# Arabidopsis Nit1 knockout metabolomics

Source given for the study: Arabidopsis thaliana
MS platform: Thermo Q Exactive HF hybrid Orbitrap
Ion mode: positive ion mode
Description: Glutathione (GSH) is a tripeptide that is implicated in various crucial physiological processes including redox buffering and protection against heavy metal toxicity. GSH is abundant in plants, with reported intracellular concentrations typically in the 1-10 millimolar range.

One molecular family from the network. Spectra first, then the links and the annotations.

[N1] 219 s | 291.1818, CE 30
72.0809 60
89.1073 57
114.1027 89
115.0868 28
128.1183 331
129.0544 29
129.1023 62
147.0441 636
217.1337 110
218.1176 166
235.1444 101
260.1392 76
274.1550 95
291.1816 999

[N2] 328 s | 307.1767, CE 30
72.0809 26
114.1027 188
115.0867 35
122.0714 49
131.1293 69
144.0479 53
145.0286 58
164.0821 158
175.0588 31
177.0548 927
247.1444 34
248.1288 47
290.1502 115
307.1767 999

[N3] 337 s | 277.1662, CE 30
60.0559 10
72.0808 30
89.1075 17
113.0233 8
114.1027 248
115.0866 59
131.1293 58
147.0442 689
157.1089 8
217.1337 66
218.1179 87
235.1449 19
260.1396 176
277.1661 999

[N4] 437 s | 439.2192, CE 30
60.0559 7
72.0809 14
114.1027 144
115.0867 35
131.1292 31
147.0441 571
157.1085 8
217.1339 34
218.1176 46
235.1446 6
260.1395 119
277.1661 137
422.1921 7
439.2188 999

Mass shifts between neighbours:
N4 = N3 +C6H10O5 (162.0530)
N1 = N3 +CH2 (14.0156)
N2 = N3 +CH2O (30.0105)

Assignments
N3: Tentative: Coumaroyl agmatine (C14H20N4O2, [M+H]+), NC(N)=NCCCCNC(=O)C=Cc1ccc(O)cc1, or a close isomer.
N4: Likely formula C20H30N4O7 ([M+H]+, ion C20H31N4O7+). Class: Organooxygen compounds.
N1: Likely formula C15H22N4O2 ([M+H]+, ion C15H23N4O2+). Class: Cinnamic acids and derivatives.
N2: Formula C15H22N4O3, ion [M+H]+. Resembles Feruloyl agmatine (COc1cc(C=CC(=O)NCCCCN=C(N)N)ccc1O) but not peak for peak; possibly an isomer.
